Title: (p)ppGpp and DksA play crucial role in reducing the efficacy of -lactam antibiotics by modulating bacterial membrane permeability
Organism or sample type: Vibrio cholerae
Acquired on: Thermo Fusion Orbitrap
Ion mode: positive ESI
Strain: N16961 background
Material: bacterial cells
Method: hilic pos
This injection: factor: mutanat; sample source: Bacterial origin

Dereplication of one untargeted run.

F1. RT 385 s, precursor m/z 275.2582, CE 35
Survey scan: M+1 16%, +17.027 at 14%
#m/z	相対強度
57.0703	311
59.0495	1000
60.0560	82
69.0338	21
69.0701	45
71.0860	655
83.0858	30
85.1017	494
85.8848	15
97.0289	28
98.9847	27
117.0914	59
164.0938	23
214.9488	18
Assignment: C16H35O3+; most likely C16H34O3 as [M+H]+. No structure assigned.
Chance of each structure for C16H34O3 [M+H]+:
- 1-(1-decoxypropan-2-yloxy)propan-2-ol, CCCCCCCCCCOCC(C)OCC(C)O: 0.11
- CC(C)CCCC(C)CCOCC(C)OCC(C)O (in silico): 0.08
- something else: 0.81
Assigned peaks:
- 117.0914 = C6H13O2+
- 85.1017 = C6H13+
- 71.0860 = C5H11+
- 69.0701 = C5H9+
- 59.0495 = C3H7O+
- 57.0703 = C4H9+

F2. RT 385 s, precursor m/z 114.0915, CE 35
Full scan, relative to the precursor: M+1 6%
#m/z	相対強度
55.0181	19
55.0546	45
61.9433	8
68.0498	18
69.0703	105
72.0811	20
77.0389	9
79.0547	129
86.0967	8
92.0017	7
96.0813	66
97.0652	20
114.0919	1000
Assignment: Composition C6H12NO+; not identified further.
Assigned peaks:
- 114.0919 = C6H12NO+ precursor
- 97.0652 = C6H9O+ (NH3 lost)
- 96.0813 = C6H10N+ (H2O lost)
- 86.0967 = C5H12N+ (CO lost)
- 79.0547 = C6H7+ (H2O + NH3 lost)
- 72.0811 = C4H10N+ (C2H2O lost)
- 69.0703 = C5H9+ (CH3NO lost)
- 68.0498 = C4H6N+ (C2H6O lost)
- 55.0546 = C4H7+ (C2H5NO lost)
- 55.0181 = C3H3O+ (C3H9N lost)

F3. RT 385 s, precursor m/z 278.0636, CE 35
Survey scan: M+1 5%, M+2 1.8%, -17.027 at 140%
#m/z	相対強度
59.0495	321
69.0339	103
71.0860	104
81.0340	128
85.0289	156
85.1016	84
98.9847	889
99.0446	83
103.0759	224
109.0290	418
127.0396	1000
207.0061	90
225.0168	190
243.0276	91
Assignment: C6H17NO9P+; most likely C6H13O9P as [M+NH4]+. No structure assigned. Likely class: Organooxygen compounds.
Chance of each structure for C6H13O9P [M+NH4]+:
- Glucose 6-phosphate, O=P(O)(O)OCC1OC(O)C(O)C(O)C1O: 0.46
- something else: 0.54
Assigned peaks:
- 243.0276 = C6H12O8P+ (H2O + NH3 lost)
- 225.0168 = C6H10O7P+ (2 H2O + NH3 lost)
- 207.0061 = C6H8O6P+ (H9NO3 lost)
- 127.0396 = C6H7O3+
- 109.0290 = C6H5O2+
- 103.0759 = C5H11O2+
- 99.0446 = C5H7O2+
- 98.9847 = H4O4P+
- 85.1016 = C6H13+
- 85.0289 = C4H5O2+
- 81.0340 = C5H5O+
- 71.0860 = C5H11+
- 69.0339 = C4H5O+
- 59.0495 = C3H7O+

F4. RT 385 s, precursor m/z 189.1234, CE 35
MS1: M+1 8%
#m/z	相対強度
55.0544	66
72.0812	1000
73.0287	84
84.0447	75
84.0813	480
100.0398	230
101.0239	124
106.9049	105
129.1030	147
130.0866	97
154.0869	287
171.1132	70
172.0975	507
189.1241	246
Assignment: [M+H]+ of C8H16N2O3; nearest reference NCCCCNC(=O)CCC(=O)O, or a close isomer.
Assigned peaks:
- 189.1241 = C8H17N2O3+ precursor
- 172.0975 = C8H14NO3+ (NH3 lost)
- 154.0869 = C8H12NO2+ (H2O + NH3 lost)
- 101.0239 = C4H5O3+ (C4H12N2 lost)
- 100.0398 = C4H6NO2+ (C4H11NO lost)
- 84.0447 = C4H6NO+
- 73.0287 = C3H5O2+
- 72.0812 = C4H10N+
- 55.0544 = C4H7+

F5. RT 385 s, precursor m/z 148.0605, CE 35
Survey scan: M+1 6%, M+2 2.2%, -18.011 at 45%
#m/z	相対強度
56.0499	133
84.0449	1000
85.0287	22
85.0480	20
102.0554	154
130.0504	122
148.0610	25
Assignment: C5H9NO4, seen as [M+H]+; assigned to glutamic acid, NC(CCC(=O)O)C(=O)O. Likely class: Carboxylic acids and derivatives.
Chance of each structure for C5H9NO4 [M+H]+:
- glutamic acid, NC(CCC(=O)O)C(=O)O: 0.94
- something else: 0.06
Assigned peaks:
- 148.0610 = C5H10NO4+ precursor
- 130.0504 = C5H8NO3+ (H2O lost)
- 102.0554 = C4H8NO2+ (CH2O2 lost)
- 84.0449 = C4H6NO+ (CH2O2 + H2O lost)
- 56.0499 = C3H6N+ (C2H4O4 lost)

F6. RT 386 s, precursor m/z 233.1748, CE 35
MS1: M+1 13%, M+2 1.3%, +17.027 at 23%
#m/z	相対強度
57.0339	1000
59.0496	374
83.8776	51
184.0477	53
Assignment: Composition C12H25O4+; not identified further.
Chance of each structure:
- CC=COC(C)COCC(C)OCC(C)O as [M+H]+ (in silico): 0.06
- Tetrapropylene glycol, CC(O)COC(C)COC(C)COC(C)CO as [M+H-H2O]+: 0.05
- 3-[3-(3-prop-2-enoxypropoxy)propoxy]propan-1-ol, C=CCOCCCOCCCOCCCO as [M+H]+: 0.05
- something else: 0.84
Assigned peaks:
- 59.0496 = C3H7O+
- 57.0339 = C3H5O+

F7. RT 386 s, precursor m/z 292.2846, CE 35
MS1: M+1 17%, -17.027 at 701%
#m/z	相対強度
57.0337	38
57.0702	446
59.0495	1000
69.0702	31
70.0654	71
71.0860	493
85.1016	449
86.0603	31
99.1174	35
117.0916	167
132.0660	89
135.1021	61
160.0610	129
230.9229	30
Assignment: C16H38NO3+; most likely C16H34O3 as [M+NH4]+. No structure assigned.
Assigned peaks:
- 135.1021 = C6H15O3+
- 117.0916 = C6H13O2+
- 85.1016 = C6H13+
- 71.0860 = C5H11+
- 59.0495 = C3H7O+
- 57.0702 = C4H9+

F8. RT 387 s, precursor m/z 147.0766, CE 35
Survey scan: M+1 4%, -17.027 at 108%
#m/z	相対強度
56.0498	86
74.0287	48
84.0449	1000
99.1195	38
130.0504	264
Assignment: Composition C5H11N2O3+; not identified further. Likely class: Carboxylic acids and derivatives. Possibly formed in the source.
Assigned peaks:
- 130.0504 = C5H8NO3+ (NH3 lost)
- 84.0449 = C4H6NO+ (CH5NO2 lost)
- 56.0498 = C3H6N+ (C2H5NO3 lost)

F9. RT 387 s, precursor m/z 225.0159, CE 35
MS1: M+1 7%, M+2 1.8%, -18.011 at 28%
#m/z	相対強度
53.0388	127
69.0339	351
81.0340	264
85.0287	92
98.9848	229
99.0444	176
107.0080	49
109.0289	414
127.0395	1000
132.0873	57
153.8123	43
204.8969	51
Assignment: Composition C6H10O7P+; not identified further.
Assigned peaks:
- 127.0395 = C6H7O3+ (H3PO4 lost)
- 109.0289 = C6H5O2+
- 99.0444 = C5H7O2+
- 98.9848 = H4O4P+
- 85.0287 = C4H5O2+
- 81.0340 = C5H5O+
- 69.0339 = C4H5O+
- 53.0388 = C4H5+

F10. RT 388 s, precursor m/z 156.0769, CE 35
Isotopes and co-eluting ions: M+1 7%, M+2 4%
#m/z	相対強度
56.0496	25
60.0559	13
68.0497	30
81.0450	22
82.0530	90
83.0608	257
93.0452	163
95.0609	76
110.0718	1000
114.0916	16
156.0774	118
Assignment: [M+H]+ of histidine (C6H9N3O2); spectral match. C(=O)(O)C(N)Cc1cnc[nH]1.
Assigned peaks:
- 156.0774 = C6H10N3O2+ precursor
- 110.0718 = C5H8N3+ histidine immonium
- 95.0609 = C5H7N2+ (CH3NO2 lost)
- 93.0452 = C5H5N2+ (CH5NO2 lost)
- 83.0608 = C4H7N2+ (*Cc1cnc[nH]1)
- 81.0450 = C4H5N2+ (*Cc1cnc[nH]1)
- 68.0497 = C4H6N+ (C2H4N2O2 lost)
- 56.0496 = C3H6N+

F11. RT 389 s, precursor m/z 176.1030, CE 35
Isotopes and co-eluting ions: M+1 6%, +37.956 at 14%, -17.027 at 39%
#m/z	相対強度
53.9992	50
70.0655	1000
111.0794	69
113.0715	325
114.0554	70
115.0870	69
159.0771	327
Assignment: Putatively Citrulline (C6H13N3O3, [M+H]+): NC(=O)NCCCC(N)C(=O)O.
Assigned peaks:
- 159.0771 = C6H11N2O3+ (NH3 lost)
- 115.0870 = C5H11N2O+ (CH3NO2 lost)
- 114.0554 = C5H8NO2+ (CH6N2O lost)
- 113.0715 = C5H9N2O+ (CH5NO2 lost)
- 70.0655 = C4H8N+

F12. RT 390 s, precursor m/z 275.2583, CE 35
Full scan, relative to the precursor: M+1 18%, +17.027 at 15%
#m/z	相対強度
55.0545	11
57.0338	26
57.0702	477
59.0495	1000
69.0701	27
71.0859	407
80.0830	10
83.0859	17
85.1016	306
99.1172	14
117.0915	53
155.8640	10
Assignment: C16H35O3+; most likely C16H34O3 as [M+H]+. No structure assigned.
Chance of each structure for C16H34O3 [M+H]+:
- 1-(1-decoxypropan-2-yloxy)propan-2-ol, CCCCCCCCCCOCC(C)OCC(C)O: 0.11
- CC(C)CCCC(C)CCOCC(C)OCC(C)O (in silico): 0.08
- something else: 0.81
Assigned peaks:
- 117.0915 = C6H13O2+
- 85.1016 = C6H13+
- 71.0859 = C5H11+
- 59.0495 = C3H7O+
- 57.0702 = C4H9+

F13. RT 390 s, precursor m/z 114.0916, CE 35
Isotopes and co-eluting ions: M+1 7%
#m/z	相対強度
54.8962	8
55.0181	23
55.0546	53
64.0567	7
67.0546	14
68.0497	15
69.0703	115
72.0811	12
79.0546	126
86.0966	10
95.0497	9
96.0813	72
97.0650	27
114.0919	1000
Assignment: Composition C6H12NO+; not identified further.
Assigned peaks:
- 114.0919 = C6H12NO+ precursor
- 97.0650 = C6H9O+ (NH3 lost)
- 96.0813 = C6H10N+ (H2O lost)
- 86.0966 = C5H12N+ (CO lost)
- 79.0546 = C6H7+ (H2O + NH3 lost)
- 72.0811 = C4H10N+ (C2H2O lost)
- 69.0703 = C5H9+ (CH3NO lost)
- 68.0497 = C4H6N+ (C2H6O lost)
- 67.0546 = C5H7+ (CH5NO lost)
- 55.0546 = C4H7+ (C2H5NO lost)
- 55.0181 = C3H3O+ (C3H9N lost)

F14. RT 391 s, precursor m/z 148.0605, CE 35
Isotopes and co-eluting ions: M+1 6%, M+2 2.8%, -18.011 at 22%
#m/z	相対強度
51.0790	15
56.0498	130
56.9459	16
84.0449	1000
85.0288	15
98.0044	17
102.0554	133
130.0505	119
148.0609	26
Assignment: C5H9NO4, seen as [M+H]+; assigned to glutamic acid, NC(CCC(=O)O)C(=O)O. Likely class: Carboxylic acids and derivatives.
Chance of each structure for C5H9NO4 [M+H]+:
- glutamic acid, NC(CCC(=O)O)C(=O)O: 0.93
- something else: 0.07
Assigned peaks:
- 148.0609 = C5H10NO4+ precursor
- 130.0505 = C5H8NO3+ (H2O lost)
- 102.0554 = C4H8NO2+ (CH2O2 lost)
- 84.0449 = C4H6NO+ (CH2O2 + H2O lost)
- 56.0498 = C3H6N+ (C2H4O4 lost)

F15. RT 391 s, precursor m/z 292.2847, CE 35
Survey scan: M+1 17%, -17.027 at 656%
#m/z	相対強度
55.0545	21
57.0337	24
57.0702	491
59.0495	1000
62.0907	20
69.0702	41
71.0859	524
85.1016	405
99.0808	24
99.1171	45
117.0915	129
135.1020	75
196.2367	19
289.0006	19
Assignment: C16H38NO3+; most likely C16H34O3 as [M+NH4]+. No structure assigned.
Assigned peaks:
- 135.1020 = C6H15O3+
- 117.0915 = C6H13O2+
- 99.1171 = C7H15+
- 85.1016 = C6H13+
- 71.0859 = C5H11+
- 69.0702 = C5H9+
- 59.0495 = C3H7O+
- 57.0702 = C4H9+

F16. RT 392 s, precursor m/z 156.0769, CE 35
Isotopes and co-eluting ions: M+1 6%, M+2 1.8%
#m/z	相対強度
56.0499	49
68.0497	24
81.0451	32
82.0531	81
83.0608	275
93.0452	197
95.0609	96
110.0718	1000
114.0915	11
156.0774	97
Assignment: [M+H]+ of histidine (C6H9N3O2); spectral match. NC(Cc1cnc[nH]1)C(=O)O.
Assigned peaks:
- 156.0774 = C6H10N3O2+ precursor
- 110.0718 = C5H8N3+ histidine immonium
- 95.0609 = C5H7N2+ (CH3NO2 lost)
- 93.0452 = C5H5N2+ (CH5NO2 lost)
- 83.0608 = C4H7N2+ (*Cc1cnc[nH]1)
- 81.0451 = C4H5N2+ (*Cc1cnc[nH]1)
- 68.0497 = C4H6N+ (C2H4N2O2 lost)
- 56.0499 = C3H6N+

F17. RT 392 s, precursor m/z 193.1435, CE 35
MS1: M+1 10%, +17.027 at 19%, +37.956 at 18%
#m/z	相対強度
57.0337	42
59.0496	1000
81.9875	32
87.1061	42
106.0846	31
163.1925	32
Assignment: Composition C9H21O4+; not identified further.
Chance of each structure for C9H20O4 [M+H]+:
- 2-[2-(2-hydroxypropoxy)propoxy]propan-1-ol, CC(O)COC(C)COC(C)CO: 0.26
- 3-[3-(3-hydroxypropoxy)propoxy]propan-1-ol, OCCCOCCCOCCCO: 0.12
- CC(CO)OCCCOCCCO (in silico): 0.04
- something else: 0.58
Assigned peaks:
- 59.0496 = C3H7O+
- 57.0337 = C3H5O+

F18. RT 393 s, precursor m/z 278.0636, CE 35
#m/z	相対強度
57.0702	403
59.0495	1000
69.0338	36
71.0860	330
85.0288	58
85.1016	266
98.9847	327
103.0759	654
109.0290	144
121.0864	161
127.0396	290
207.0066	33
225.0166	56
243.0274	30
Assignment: C6H17NO9P+; most likely C6H13O9P as [M+NH4]+. No structure assigned.
Chance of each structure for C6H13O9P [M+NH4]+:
- Glucose 6-phosphate, O=P(O)(O)OCC1OC(O)C(O)C(O)C1O: 0.45
- something else: 0.55
Assigned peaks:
- 225.0166 = C6H10O7P+ (2 H2O + NH3 lost)
- 127.0396 = C6H7O3+
- 121.0864 = C5H13O3+
- 109.0290 = C6H5O2+
- 103.0759 = C5H11O2+
- 98.9847 = H4O4P+
- 85.1016 = C6H13+
- 85.0288 = C4H5O2+
- 71.0860 = C5H11+
- 59.0495 = C3H7O+
- 57.0702 = C4H9+

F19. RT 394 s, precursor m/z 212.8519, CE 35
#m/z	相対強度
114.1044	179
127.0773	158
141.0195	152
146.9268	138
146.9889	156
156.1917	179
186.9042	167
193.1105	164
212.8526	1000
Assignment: Not annotated.

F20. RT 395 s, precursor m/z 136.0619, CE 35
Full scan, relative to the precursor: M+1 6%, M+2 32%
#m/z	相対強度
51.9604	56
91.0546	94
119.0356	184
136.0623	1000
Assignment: Composition C5H6N5+; not identified further.
Assigned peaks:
- 136.0623 = C5H6N5+ precursor
- 119.0356 = C5H3N4+ (NH3 lost)

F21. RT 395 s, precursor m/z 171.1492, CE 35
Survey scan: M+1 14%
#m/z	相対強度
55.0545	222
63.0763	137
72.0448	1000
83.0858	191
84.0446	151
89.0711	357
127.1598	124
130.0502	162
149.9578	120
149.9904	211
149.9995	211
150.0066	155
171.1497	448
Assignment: C9H19N2O+; most likely C9H18N2O as [M+H]+. No structure assigned.
Chance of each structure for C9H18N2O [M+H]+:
- 3-Cyclohexyl-1,1-dimethylurea, CN(C)C(=O)NC1CCCCC1: 0.25
- something else: 0.75
Assigned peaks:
- 171.1497 = C9H19N2O+ precursor
- 89.0711 = C3H9N2O+ (C6H10 lost)
- 84.0446 = C4H6NO+ (C5H13N lost)
- 83.0858 = C6H11+ (C3H8N2O lost)
- 72.0448 = C3H6NO+ (C6H13N lost)
- 55.0545 = C4H7+

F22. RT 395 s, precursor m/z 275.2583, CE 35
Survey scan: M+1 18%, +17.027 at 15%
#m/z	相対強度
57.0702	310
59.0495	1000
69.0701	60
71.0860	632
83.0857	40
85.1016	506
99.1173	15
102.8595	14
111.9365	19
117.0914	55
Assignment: C16H35O3+; most likely C16H34O3 as [M+H]+. No structure assigned.
Chance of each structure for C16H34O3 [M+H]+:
- 1-(1-decoxypropan-2-yloxy)propan-2-ol, CCCCCCCCCCOCC(C)OCC(C)O: 0.11
- CC(C)CCCC(C)CCOCC(C)OCC(C)O (in silico): 0.08
- something else: 0.81
Assigned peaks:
- 117.0914 = C6H13O2+
- 85.1016 = C6H13+
- 83.0857 = C6H11+
- 71.0860 = C5H11+
- 69.0701 = C5H9+
- 59.0495 = C3H7O+
- 57.0702 = C4H9+

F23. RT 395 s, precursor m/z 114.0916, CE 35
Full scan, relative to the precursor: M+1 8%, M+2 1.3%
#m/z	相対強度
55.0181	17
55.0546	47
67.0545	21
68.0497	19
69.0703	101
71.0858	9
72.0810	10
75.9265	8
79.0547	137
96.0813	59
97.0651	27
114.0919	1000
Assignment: Composition C6H12NO+; not identified further.
Assigned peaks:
- 114.0919 = C6H12NO+ precursor
- 97.0651 = C6H9O+ (NH3 lost)
- 96.0813 = C6H10N+ (H2O lost)
- 79.0547 = C6H7+ (H2O + NH3 lost)
- 72.0810 = C4H10N+ (C2H2O lost)
- 71.0858 = C5H11+ (HNCO lost)
- 69.0703 = C5H9+ (CH3NO lost)
- 68.0497 = C4H6N+ (C2H6O lost)
- 67.0545 = C5H7+ (CH5NO lost)
- 55.0546 = C4H7+ (C2H5NO lost)
- 55.0181 = C3H3O+ (C3H9N lost)

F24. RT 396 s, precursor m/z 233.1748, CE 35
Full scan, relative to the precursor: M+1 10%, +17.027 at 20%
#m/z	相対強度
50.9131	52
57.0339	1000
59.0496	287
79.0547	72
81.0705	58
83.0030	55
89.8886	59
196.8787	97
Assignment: Composition C12H25O4+; not identified further.
Chance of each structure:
- C=CCOCC(C)OCC(C)OCC(C)O as [M+H]+: 0.05
- Tetrapropylene glycol, CC(O)COC(C)COC(C)COC(C)CO as [M+H-H2O]+: 0.05
- something else: 0.90
Assigned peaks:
- 81.0705 = C6H9+
- 79.0547 = C6H7+
- 59.0496 = C3H7O+
- 57.0339 = C3H5O+

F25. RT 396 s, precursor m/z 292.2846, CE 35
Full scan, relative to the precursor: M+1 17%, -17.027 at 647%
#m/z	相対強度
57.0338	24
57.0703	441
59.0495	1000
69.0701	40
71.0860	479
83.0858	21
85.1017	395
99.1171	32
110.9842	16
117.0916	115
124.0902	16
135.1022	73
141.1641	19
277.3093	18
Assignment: C16H38NO3+; most likely C16H34O3 as [M+NH4]+. No structure assigned.
Assigned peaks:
- 135.1022 = C6H15O3+
- 117.0916 = C6H13O2+
- 85.1017 = C6H13+
- 71.0860 = C5H11+
- 69.0701 = C5H9+
- 59.0495 = C3H7O+
- 57.0703 = C4H9+

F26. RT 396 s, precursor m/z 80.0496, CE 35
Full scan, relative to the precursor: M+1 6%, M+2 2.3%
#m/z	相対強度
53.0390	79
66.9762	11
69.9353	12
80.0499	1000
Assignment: Composition C5H6N+; not identified further.
Assigned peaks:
- 80.0499 = C5H6N+ precursor
- 53.0390 = C4H5+ (HCN lost)

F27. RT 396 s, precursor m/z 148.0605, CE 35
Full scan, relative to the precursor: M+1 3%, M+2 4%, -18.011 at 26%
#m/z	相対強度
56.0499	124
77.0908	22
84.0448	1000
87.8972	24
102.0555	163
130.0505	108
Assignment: C5H9NO4, seen as [M+H]+; assigned to glutamic acid, NC(CCC(=O)O)C(=O)O. Likely class: Carboxylic acids and derivatives.
Chance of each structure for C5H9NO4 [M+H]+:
- glutamic acid, NC(CCC(=O)O)C(=O)O: 0.93
- something else: 0.07
Assigned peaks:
- 130.0505 = C5H8NO3+ (H2O lost)
- 102.0555 = C4H8NO2+ (CH2O2 lost)
- 84.0448 = C4H6NO+ (CH2O2 + H2O lost)
- 56.0499 = C3H6N+ (C2H4O4 lost)

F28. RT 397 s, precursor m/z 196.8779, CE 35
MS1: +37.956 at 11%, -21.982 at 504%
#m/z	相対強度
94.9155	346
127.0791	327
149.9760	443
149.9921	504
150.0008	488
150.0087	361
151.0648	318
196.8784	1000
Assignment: Unknown.

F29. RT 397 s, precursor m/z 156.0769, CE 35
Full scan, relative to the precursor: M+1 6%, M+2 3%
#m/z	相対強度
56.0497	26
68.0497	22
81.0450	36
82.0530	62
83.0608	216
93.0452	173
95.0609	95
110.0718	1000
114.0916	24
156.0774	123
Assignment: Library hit: histidine; C6H9N3O2; [M+H]+; NC(Cc1cnc[nH]1)C(=O)O. No standard was run, so an isomer is possible.
Assigned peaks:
- 156.0774 = C6H10N3O2+ precursor
- 110.0718 = C5H8N3+ histidine immonium
- 95.0609 = C5H7N2+ (CH3NO2 lost)
- 93.0452 = C5H5N2+ (CH5NO2 lost)
- 83.0608 = C4H7N2+ (*Cc1cnc[nH]1)
- 81.0450 = C4H5N2+ (*Cc1cnc[nH]1)
- 68.0497 = C4H6N+ (C2H4N2O2 lost)
- 56.0497 = C3H6N+

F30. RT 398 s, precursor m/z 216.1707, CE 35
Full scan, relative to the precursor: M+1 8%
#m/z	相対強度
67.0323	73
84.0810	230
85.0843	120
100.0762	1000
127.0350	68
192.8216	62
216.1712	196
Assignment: Composition C10H22N3O2+; not identified further.
Assigned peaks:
- 216.1712 = C10H22N3O2+ precursor
- 100.0762 = C5H10NO+
- 84.0810 = C5H10N+

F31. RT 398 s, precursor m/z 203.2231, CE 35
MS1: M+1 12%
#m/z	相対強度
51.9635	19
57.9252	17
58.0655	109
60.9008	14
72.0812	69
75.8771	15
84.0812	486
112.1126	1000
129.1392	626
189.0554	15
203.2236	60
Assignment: Putatively Spermine (C10H26N4, [M+H]+): NCCCNCCCCNCCCN.
Assigned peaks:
- 203.2236 = C10H27N4+ precursor
- 129.1392 = C7H17N2+ (*CCCCNCCCN)
- 84.0812 = C5H10N+
- 72.0812 = C4H10N+
- 58.0655 = C3H8N+

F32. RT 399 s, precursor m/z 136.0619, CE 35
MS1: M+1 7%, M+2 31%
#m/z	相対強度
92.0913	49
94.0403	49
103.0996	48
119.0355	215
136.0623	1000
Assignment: Composition C5H6N5+; not identified further. Likely class: Imidazopyrimidines.
Assigned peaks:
- 136.0623 = C5H6N5+ precursor
- 119.0355 = C5H3N4+ (NH3 lost)
- 94.0403 = C4H4N3+ (CH2N2 lost)

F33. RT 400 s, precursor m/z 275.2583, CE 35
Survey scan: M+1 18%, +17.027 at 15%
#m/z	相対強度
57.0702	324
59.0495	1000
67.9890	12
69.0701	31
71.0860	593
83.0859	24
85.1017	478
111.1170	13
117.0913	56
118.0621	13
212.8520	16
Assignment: C16H35O3+; most likely C16H34O3 as [M+H]+. No structure assigned.
Chance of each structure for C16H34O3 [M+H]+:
- 1-(1-decoxypropan-2-yloxy)propan-2-ol, CCCCCCCCCCOCC(C)OCC(C)O: 0.11
- CC(C)CCCC(C)CCOCC(C)OCC(C)O (in silico): 0.08
- something else: 0.81
Assigned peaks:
- 117.0913 = C6H13O2+
- 85.1017 = C6H13+
- 71.0860 = C5H11+
- 59.0495 = C3H7O+
- 57.0702 = C4H9+
